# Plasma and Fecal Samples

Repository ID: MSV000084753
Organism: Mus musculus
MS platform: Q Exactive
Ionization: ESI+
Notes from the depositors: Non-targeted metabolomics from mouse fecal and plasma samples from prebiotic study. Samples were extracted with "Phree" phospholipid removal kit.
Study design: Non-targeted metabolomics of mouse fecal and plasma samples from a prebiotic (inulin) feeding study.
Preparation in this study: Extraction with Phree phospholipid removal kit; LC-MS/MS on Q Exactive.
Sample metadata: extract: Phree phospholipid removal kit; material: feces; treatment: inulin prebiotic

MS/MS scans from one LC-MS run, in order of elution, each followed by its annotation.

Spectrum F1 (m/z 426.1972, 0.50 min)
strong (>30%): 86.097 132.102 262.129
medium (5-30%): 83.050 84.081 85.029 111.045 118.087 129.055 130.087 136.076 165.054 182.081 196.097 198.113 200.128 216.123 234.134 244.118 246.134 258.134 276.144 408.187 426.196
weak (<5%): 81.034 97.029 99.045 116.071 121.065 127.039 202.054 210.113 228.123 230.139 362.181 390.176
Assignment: Best ion formula, uncertain: C17H32NO11+. Confidence 0.70.
Peak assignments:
83.050 C5H7O+
84.081 C5H10N+
85.029 C4H5O2+
86.097 C5H12N+
97.029 C5H5O2+
111.045 C6H7O2+
118.087 C5H12NO2+
127.039 C6H7O3+
129.055 C6H9O3+
130.087 C6H12NO2+
132.102 C6H14NO2+
136.076 C8H10NO+
165.054 C9H9O3+
182.081 C9H12NO3+
196.097 C10H14NO3+
198.113 C10H16NO3+
200.128 C10H18NO3+
216.123 C10H18NO4+
228.123 C11H18NO4+ loss of C6H14O7
234.134 C10H20NO5+ loss of C7H12O6
244.118 C11H18NO5+ loss of C6H14O6
246.134 C11H20NO5+ loss of C6H12O6
258.134 C12H20NO5+ loss of C5H12O6
262.129 C11H20NO6+ loss of C6H12O5
276.144 C12H22NO6+ loss of C5H10O5
362.181 C16H28NO8+ loss of CH2O2 + H2O
408.187 C17H30NO10+ loss of H2O
426.196 C17H32NO11+ (precursor)

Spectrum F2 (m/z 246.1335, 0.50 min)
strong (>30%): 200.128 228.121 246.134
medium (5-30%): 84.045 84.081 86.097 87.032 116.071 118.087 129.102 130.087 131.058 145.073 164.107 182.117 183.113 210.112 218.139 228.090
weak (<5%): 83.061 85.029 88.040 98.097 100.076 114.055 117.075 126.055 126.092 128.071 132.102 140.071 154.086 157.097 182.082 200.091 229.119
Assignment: The ion is C11H20NO5+. Confidence 1.00.
Peak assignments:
84.045 C4H6NO+ loss of C7H14O4
84.081 C5H10N+ loss of C6H10O5
86.097 C5H12N+ loss of C6H8O5
114.055 C5H8NO2+ loss of C6H12O3
116.071 C5H10NO2+ loss of C6H10O3
118.087 C5H12NO2+ loss of C6H8O3
128.071 C6H10NO2+ loss of C5H10O3
130.087 C6H12NO2+ loss of C5H8O3
164.107 C10H14NO+ loss of CH6O4
182.082 C9H12NO3+ loss of C2H8O2
182.117 C10H16NO2+ loss of CH2O2 + H2O
200.128 C10H18NO3+ loss of CH2O2
210.112 C11H16NO3+ loss of 2 H2O
218.139 C10H20NO4+ loss of CO
246.134 C11H20NO5+ (precursor)

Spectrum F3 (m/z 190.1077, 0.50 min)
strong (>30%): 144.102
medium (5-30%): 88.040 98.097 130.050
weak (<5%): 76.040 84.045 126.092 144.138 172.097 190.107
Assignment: The ion is C8H16NO4+. Confidence 1.00.
Peak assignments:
76.040 C2H6NO2+ loss of C6H10O2
88.040 C3H6NO2+ loss of C5H10O2
98.097 C6H12N+ loss of C2H4O4
130.050 C5H8NO3+ loss of C3H8O
144.102 C7H14NO2+ loss of CH2O2
190.107 C8H16NO4+ (precursor)
